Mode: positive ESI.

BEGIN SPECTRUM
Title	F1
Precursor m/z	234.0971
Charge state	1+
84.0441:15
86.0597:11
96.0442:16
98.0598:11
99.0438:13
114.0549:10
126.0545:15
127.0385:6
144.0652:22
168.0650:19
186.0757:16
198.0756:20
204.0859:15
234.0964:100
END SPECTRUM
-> Composition C9H16NO6+; not identified further. Estimated probability 1.00. Elutes at 1.2 min.
Peaks: 234.0964 C9H16NO6+ precursor; 204.0859 C8H14NO5+; 198.0756 C9H12NO4+; 186.0757 C8H12NO4+; 168.0650 C8H10NO3+; 144.0652 C6H10NO3+; 127.0385 C6H7O3+; 126.0545 C6H8NO2+; 114.0549 C5H8NO2+; 99.0438 C5H7O2+; 98.0598 C5H8NO+; 96.0442 C5H6NO+; 86.0597 C4H8NO+; 84.0441 C4H6NO+

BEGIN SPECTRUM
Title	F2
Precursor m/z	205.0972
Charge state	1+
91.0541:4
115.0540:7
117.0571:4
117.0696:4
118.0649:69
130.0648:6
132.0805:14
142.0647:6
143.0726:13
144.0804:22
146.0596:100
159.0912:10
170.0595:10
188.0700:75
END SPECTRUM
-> [M+H]+, C11H12N2O2, c12ccccc1c(CC(N)C(=O)O)c[nH]2, Tryptophan [level 2]. Compound class: Indoles and derivatives. Elutes at 1.3 min.
Peaks: 188.0700 C11H10NO2+; 170.0595 C11H8NO+; 159.0912 C10H11N2+ tryptophan immonium; 146.0596 C9H8NO+; 144.0804 C10H10N+; 143.0726 C10H9N+•; 142.0647 C10H8N+; 132.0805 C9H10N+ (*Cc1c[nH]c2ccccc12); 130.0648 C9H8N+ indolylmethyl (quinolinium); 118.0649 C8H8N+ (*c1c[nH]c2ccccc12); 117.0696 C9H9+; 115.0540 C9H7+; 91.0541 C7H7+

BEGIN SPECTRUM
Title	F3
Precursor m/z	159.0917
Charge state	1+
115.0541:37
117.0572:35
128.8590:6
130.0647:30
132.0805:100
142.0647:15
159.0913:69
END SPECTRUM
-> Ion C10H11N2+, likely [M+H]+ of C10H10N2; structure open. Estimated probability 0.80. Elutes at 1.3 min.
Ranked candidates for C10H10N2 [M+H]+: 1,2,3,4-tetrahydropyrrolo[2,3-b]indole, c1ccc2c3c([nH]c2c1)NCC3, p=0.15; something else, p=0.85
Peaks: 159.0913 C10H11N2+ precursor; 142.0647 C10H8N+; 132.0805 C9H10N+; 130.0647 C9H8N+; 117.0572 C8H7N+•; 115.0541 C9H7+

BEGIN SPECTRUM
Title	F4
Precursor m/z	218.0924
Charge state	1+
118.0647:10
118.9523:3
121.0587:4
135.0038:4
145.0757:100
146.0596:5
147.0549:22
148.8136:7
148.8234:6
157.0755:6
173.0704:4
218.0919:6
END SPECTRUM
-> Ion C11H12N3O2+, likely [M+H]+ of C11H11N3O2; structure open. Estimated probability 0.85. Elutes at 1.3 min.
Peaks: 218.0919 C11H12N3O2+ precursor; 173.0704 C10H9N2O+; 157.0755 C10H9N2+; 147.0549 C8H7N2O+; 146.0596 C9H8NO+; 145.0757 C9H9N2+; 118.0647 C8H8N+

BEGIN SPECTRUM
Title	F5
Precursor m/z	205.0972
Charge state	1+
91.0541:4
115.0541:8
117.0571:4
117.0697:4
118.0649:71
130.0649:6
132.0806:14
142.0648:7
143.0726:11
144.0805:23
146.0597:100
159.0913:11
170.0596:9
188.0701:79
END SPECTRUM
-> Putatively Tryptophan (C11H12N2O2, [M+H]+): NC(Cc1c[nH]c2ccccc12)C(=O)O. Class: Organoheterocyclic compounds > Indoles and derivatives. Elutes at 1.3 min.
Peaks: 188.0701 C11H10NO2+; 170.0596 C11H8NO+; 159.0913 C10H11N2+ tryptophan immonium; 146.0597 C9H8NO+; 144.0805 C10H10N+; 143.0726 C10H9N+•; 142.0648 C10H8N+; 132.0806 C9H10N+ (*Cc1c[nH]c2ccccc12); 130.0649 C9H8N+ indolylmethyl (quinolinium); 118.0649 C8H8N+ (*c1c[nH]c2ccccc12); 117.0697 C9H9+; 115.0541 C9H7+; 91.0541 C7H7+

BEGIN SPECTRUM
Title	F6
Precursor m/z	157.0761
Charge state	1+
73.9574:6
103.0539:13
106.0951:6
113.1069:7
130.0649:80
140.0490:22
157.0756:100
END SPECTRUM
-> Ion C10H9N2+, likely [M+H]+ of C10H8N2; structure open. Estimated probability 0.81. Elutes at 1.4 min.
Peaks: 157.0756 C10H9N2+ precursor; 140.0490 C10H6N+; 130.0649 C9H8N+; 103.0539 C8H7+

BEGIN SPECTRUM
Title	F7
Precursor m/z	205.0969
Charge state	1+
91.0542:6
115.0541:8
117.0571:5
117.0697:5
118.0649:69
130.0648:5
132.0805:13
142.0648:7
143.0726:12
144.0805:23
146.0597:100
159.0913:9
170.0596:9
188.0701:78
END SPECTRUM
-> C11H12N2O2, seen as [M+H]+. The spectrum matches Tryptophan, NC(Cc1c[nH]c2ccccc12)C(=O)O (MSI level 2). Elutes at 1.4 min.
Peaks: 188.0701 C11H10NO2+; 170.0596 C11H8NO+; 159.0913 C10H11N2+ tryptophan immonium; 146.0597 C9H8NO+; 144.0805 C10H10N+; 143.0726 C10H9N+•; 142.0648 C10H8N+; 132.0805 C9H10N+ (*Cc1c[nH]c2ccccc12); 130.0648 C9H8N+ indolylmethyl (quinolinium); 118.0649 C8H8N+ (*c1c[nH]c2ccccc12); 117.0697 C9H9+; 115.0541 C9H7+; 91.0542 C7H7+

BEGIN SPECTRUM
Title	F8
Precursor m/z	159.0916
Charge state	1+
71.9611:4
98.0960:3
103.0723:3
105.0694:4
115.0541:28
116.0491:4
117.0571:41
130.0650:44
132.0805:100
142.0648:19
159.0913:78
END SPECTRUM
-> Ion C10H11N2+, likely [M+H]+ of C10H10N2; structure open. Estimated probability 0.80. Elutes at 1.5 min.
Ranked candidates for C10H10N2 [M+H]+: 1,2,3,4-tetrahydropyrrolo[2,3-b]indole, c1ccc2c3c([nH]c2c1)NCC3, p=0.15; something else, p=0.85
Peaks: 159.0913 C10H11N2+ precursor; 142.0648 C10H8N+; 132.0805 C9H10N+; 130.0650 C9H8N+; 117.0571 C8H7N+•; 115.0541 C9H7+

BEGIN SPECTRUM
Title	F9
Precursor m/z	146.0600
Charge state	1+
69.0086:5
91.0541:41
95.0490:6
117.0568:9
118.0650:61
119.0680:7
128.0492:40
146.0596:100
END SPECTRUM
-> Composition C9H8NO+; not identified further. Possibly formed in the source. Estimated probability 1.00. Elutes at 1.5 min.
Peaks: 146.0596 C9H8NO+ precursor; 128.0492 C9H6N+; 118.0650 C8H8N+; 117.0568 C8H7N+•; 91.0541 C7H7+

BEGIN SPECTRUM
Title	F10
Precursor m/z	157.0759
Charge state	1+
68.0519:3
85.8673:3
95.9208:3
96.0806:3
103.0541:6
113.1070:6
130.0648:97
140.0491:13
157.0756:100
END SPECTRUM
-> Ion C10H9N2+, likely [M+H]+ of C10H8N2; structure open. Estimated probability 0.81. Elutes at 1.5 min.
Peaks: 157.0756 C10H9N2+ precursor; 140.0491 C10H6N+; 130.0648 C9H8N+; 103.0541 C8H7+

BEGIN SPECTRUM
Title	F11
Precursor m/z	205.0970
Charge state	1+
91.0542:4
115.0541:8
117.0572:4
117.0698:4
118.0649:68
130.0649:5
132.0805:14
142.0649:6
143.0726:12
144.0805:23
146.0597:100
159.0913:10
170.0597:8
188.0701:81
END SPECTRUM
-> [M+H]+, C11H12N2O2, c1cccc2[nH]cc(CC(N)C(=O)O)c12, Tryptophan [level 2]. Elutes at 1.5 min.
Peaks: 188.0701 C11H10NO2+; 170.0597 C11H8NO+; 159.0913 C10H11N2+ tryptophan immonium; 146.0597 C9H8NO+; 144.0805 C10H10N+; 143.0726 C10H9N+•; 142.0649 C10H8N+; 132.0805 C9H10N+ (*Cc1c[nH]c2ccccc12); 130.0649 C9H8N+ indolylmethyl (quinolinium); 118.0649 C8H8N+ (*c1c[nH]c2ccccc12); 117.0698 C9H9+; 115.0541 C9H7+; 91.0542 C7H7+

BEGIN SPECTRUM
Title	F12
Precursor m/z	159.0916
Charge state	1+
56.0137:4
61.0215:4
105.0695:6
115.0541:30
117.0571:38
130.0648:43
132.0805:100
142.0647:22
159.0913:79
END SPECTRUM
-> Ion C10H11N2+, likely [M+H]+ of C10H10N2; structure open. Estimated probability 0.80. Elutes at 1.6 min.
Ranked candidates for C10H10N2 [M+H]+: 1,2,3,4-tetrahydropyrrolo[2,3-b]indole, c1ccc2c3c([nH]c2c1)NCC3, p=0.15; something else, p=0.85
Peaks: 159.0913 C10H11N2+ precursor; 142.0647 C10H8N+; 132.0805 C9H10N+; 130.0648 C9H8N+; 117.0571 C8H7N+•; 115.0541 C9H7+; 105.0695 C8H9+

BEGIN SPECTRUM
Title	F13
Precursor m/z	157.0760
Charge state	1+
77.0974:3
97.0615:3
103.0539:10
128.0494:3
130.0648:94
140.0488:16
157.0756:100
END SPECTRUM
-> Composition C10H9N2+; not identified further. Possibly formed in the source. Estimated probability 1.00. Elutes at 1.6 min.
Peaks: 157.0756 C10H9N2+ precursor; 140.0488 C10H6N+; 130.0648 C9H8N+; 103.0539 C8H7+

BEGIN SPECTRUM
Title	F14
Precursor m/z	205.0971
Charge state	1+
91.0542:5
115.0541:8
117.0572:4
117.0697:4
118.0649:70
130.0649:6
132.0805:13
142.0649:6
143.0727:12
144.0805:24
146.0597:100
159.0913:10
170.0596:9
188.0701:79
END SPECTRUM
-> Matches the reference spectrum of Tryptophan. Formula C11H12N2O2, ion [M+H]+, structure NC(Cc1c[nH]c2ccccc12)C(=O)O. Class: Organoheterocyclic compounds > Indoles and derivatives. Elutes at 1.6 min.
Peaks: 188.0701 C11H10NO2+; 170.0596 C11H8NO+; 159.0913 C10H11N2+ tryptophan immonium; 146.0597 C9H8NO+; 144.0805 C10H10N+; 143.0727 C10H9N+•; 142.0649 C10H8N+; 132.0805 C9H10N+ (*Cc1c[nH]c2ccccc12); 130.0649 C9H8N+ indolylmethyl (quinolinium); 118.0649 C8H8N+ (*c1c[nH]c2ccccc12); 117.0697 C9H9+; 115.0541 C9H7+; 91.0542 C7H7+

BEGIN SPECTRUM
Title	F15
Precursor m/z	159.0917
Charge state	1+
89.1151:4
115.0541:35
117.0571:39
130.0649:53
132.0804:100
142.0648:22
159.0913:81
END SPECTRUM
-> Ion C10H11N2+, likely [M+H]+ of C10H10N2; structure open. Estimated probability 0.80. Elutes at 1.6 min.
Ranked candidates for C10H10N2 [M+H]+: 1,2,3,4-tetrahydropyrrolo[2,3-b]indole, c1ccc2c3c([nH]c2c1)NCC3, p=0.15; something else, p=0.85
Peaks: 159.0913 C10H11N2+ precursor; 142.0648 C10H8N+; 132.0804 C9H10N+; 130.0649 C9H8N+; 117.0571 C8H7N+•; 115.0541 C9H7+

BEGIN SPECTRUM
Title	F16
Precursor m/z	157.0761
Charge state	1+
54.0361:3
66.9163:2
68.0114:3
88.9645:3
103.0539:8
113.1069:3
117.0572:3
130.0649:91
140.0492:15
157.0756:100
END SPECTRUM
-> Composition C10H9N2+; not identified further. Possibly formed in the source. Estimated probability 1.00. Elutes at 1.7 min.
Peaks: 157.0756 C10H9N2+ precursor; 140.0492 C10H6N+; 130.0649 C9H8N+; 103.0539 C8H7+

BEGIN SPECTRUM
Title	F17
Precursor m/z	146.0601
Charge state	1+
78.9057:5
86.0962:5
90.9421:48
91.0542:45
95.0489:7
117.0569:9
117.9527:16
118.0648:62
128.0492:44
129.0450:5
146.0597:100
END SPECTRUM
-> Composition C9H8NO+; not identified further. Possibly formed in the source. Estimated probability 1.00. Elutes at 1.7 min.
Peaks: 146.0597 C9H8NO+ precursor; 128.0492 C9H6N+; 118.0648 C8H8N+; 117.0569 C8H7N+•; 91.0542 C7H7+

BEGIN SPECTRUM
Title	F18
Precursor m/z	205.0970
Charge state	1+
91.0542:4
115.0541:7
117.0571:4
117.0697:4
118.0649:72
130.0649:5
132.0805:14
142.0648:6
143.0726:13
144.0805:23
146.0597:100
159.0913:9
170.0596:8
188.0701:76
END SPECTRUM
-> Tryptophan, C11H12N2O2, [M+H]+, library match (level 2). SMILES NC(Cc1c[nH]c2ccccc12)C(=O)O. Class: Indoles and derivatives. Elutes at 1.8 min.
Peaks: 188.0701 C11H10NO2+; 170.0596 C11H8NO+; 159.0913 C10H11N2+ tryptophan immonium; 146.0597 C9H8NO+; 144.0805 C10H10N+; 143.0726 C10H9N+•; 142.0648 C10H8N+; 132.0805 C9H10N+ (*Cc1c[nH]c2ccccc12); 130.0649 C9H8N+ indolylmethyl (quinolinium); 118.0649 C8H8N+ (*c1c[nH]c2ccccc12); 117.0697 C9H9+; 115.0541 C9H7+; 91.0542 C7H7+

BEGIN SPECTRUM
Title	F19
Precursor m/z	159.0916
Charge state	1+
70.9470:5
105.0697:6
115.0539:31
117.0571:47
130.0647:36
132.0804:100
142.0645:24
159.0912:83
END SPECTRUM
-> Ion C10H11N2+, likely [M+H]+ of C10H10N2; structure open. Likely class: Indoles and derivatives. Estimated probability 0.92. Elutes at 1.8 min.
Ranked candidates for C10H10N2 [M+H]+: 1,2,3,4-tetrahydropyrrolo[2,3-b]indole, c1ccc2c3c([nH]c2c1)NCC3, p=0.37; 3-(aziridin-2-yl)-1H-indole, c1ccc2c(C3CN3)c[nH]c2c1, p=0.10; 2-(1H-indol-3-yl)ethanimine, N=CCc1c[nH]c2ccccc12, p=0.06; something else, p=0.47
Peaks: 159.0912 C10H11N2+ precursor; 142.0645 C10H8N+; 132.0804 C9H10N+; 130.0647 C9H8N+; 117.0571 C8H7N+•; 115.0539 C9H7+; 105.0697 C8H9+

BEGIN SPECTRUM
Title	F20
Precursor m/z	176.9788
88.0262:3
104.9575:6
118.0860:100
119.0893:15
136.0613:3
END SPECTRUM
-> No confident match or formula. Elutes at 1.9 min.

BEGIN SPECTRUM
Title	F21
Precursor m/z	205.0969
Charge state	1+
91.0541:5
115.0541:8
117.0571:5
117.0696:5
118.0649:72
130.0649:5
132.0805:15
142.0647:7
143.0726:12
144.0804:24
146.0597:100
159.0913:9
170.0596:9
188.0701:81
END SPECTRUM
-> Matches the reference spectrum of Tryptophan. Formula C11H12N2O2, ion [M+H]+, structure NC(Cc1c[nH]c2ccccc12)C(=O)O. Compound class: Organoheterocyclic compounds > Indoles and derivatives. Elutes at 1.9 min.
Peaks: 188.0701 C11H10NO2+; 170.0596 C11H8NO+; 159.0913 C10H11N2+ tryptophan immonium; 146.0597 C9H8NO+; 144.0804 C10H10N+; 143.0726 C10H9N+•; 142.0647 C10H8N+; 132.0805 C9H10N+ (*Cc1c[nH]c2ccccc12); 130.0649 C9H8N+ indolylmethyl (quinolinium); 118.0649 C8H8N+ (*c1c[nH]c2ccccc12); 117.0696 C9H9+; 115.0541 C9H7+; 91.0541 C7H7+

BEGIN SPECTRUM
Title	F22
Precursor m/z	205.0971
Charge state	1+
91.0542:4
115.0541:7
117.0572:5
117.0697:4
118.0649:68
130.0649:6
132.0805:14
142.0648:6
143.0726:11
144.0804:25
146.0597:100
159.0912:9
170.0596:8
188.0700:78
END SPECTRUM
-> [M+H]+ of Tryptophan (C11H12N2O2); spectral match. NC(Cc1c[nH]c2ccccc12)C(=O)O. Elutes at 2.0 min.
Peaks: 188.0700 C11H10NO2+; 170.0596 C11H8NO+; 159.0912 C10H11N2+ tryptophan immonium; 146.0597 C9H8NO+; 144.0804 C10H10N+; 143.0726 C10H9N+•; 142.0648 C10H8N+; 132.0805 C9H10N+ (*Cc1c[nH]c2ccccc12); 130.0649 C9H8N+ indolylmethyl (quinolinium); 118.0649 C8H8N+ (*c1c[nH]c2ccccc12); 117.0697 C9H9+; 115.0541 C9H7+; 91.0542 C7H7+

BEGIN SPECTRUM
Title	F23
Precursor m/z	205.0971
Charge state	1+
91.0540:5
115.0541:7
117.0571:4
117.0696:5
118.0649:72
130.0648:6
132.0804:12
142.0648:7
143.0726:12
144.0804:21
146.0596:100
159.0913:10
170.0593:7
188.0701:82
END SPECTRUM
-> Tryptophan, C11H12N2O2, [M+H]+, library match (level 2). SMILES NC(Cc1c[nH]c2ccccc12)C(=O)O. (Indoles and derivatives). Elutes at 2.1 min.
Peaks: 188.0701 C11H10NO2+; 170.0593 C11H8NO+; 159.0913 C10H11N2+ tryptophan immonium; 146.0596 C9H8NO+; 144.0804 C10H10N+; 143.0726 C10H9N+•; 142.0648 C10H8N+; 132.0804 C9H10N+ (*Cc1c[nH]c2ccccc12); 130.0648 C9H8N+ indolylmethyl (quinolinium); 118.0649 C8H8N+ (*c1c[nH]c2ccccc12); 117.0696 C9H9+; 115.0541 C9H7+; 91.0540 C7H7+

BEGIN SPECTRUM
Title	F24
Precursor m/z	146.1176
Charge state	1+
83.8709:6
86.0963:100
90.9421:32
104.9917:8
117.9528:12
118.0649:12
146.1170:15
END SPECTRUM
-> Composition C7H16NO2+; not identified further. Estimated probability 0.98. Elutes at 2.1 min.
Peaks: 146.1170 C7H16NO2+ precursor; 86.0963 C5H12N+

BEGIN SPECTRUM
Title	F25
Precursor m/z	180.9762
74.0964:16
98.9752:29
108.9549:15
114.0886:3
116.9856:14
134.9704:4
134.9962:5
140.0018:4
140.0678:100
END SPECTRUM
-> No annotation. Elutes at 2.1 min.

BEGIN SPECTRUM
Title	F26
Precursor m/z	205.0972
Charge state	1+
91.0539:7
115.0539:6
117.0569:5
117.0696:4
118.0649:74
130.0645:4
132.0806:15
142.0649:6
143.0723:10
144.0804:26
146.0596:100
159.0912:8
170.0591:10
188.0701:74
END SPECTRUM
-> C11H12N2O2, seen as [M+H]+. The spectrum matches Tryptophan, NC(Cc1c[nH]c2ccccc12)C(=O)O (MSI level 2). Compound class: Indoles and derivatives. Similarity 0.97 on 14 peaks. Elutes at 2.1 min.
Peaks: 188.0701 C11H10NO2+; 170.0591 C11H8NO+; 159.0912 C10H11N2+ tryptophan immonium; 146.0596 C9H8NO+; 144.0804 C10H10N+; 143.0723 C10H9N+•; 142.0649 C10H8N+; 132.0806 C9H10N+ (*Cc1c[nH]c2ccccc12); 130.0645 C9H8N+ indolylmethyl (quinolinium); 118.0649 C8H8N+ (*c1c[nH]c2ccccc12); 117.0696 C9H9+; 115.0539 C9H7+; 91.0539 C7H7+

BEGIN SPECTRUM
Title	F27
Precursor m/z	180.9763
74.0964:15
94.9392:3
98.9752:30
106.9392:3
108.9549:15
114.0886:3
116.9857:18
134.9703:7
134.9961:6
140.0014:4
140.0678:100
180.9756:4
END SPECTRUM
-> Unassigned. Elutes at 2.2 min.

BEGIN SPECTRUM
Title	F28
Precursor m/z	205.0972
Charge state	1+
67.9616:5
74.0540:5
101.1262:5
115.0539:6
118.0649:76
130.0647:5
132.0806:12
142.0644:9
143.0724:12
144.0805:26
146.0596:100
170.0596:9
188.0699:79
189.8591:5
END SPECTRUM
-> Putatively Tryptophan (C11H12N2O2, [M+H]+): NC(Cc1c[nH]c2ccccc12)C(=O)O. Compound class: Organoheterocyclic compounds > Indoles and derivatives. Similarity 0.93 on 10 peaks. Elutes at 2.2 min.
Peaks: 188.0699 C11H10NO2+; 170.0596 C11H8NO+; 146.0596 C9H8NO+; 144.0805 C10H10N+; 143.0724 C10H9N+•; 142.0644 C10H8N+; 132.0806 C9H10N+ (*Cc1c[nH]c2ccccc12); 130.0647 C9H8N+ indolylmethyl (quinolinium); 118.0649 C8H8N+ (*c1c[nH]c2ccccc12); 115.0539 C9H7+

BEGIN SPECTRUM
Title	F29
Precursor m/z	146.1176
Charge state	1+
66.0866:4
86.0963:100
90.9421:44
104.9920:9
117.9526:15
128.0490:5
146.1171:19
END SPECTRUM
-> Composition C7H16NO2+; not identified further. Likely class: Carboxylic acids and derivatives. Estimated probability 0.98. Elutes at 2.2 min.
Peaks: 146.1171 C7H16NO2+ precursor; 86.0963 C5H12N+

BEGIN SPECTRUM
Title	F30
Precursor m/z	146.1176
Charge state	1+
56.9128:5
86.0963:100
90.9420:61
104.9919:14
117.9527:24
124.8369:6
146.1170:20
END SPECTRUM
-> Composition C7H16NO2+; not identified further. Likely class: Carboxylic acids and derivatives. Estimated probability 0.98. Elutes at 2.3 min.
Peaks: 146.1170 C7H16NO2+ precursor; 86.0963 C5H12N+

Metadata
Instrument: Thermo Fusion
Sample: method: positive ion mode; material: metabolite standards; run type: standard
Title: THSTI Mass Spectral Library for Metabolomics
Keywords: metabolomics, standards
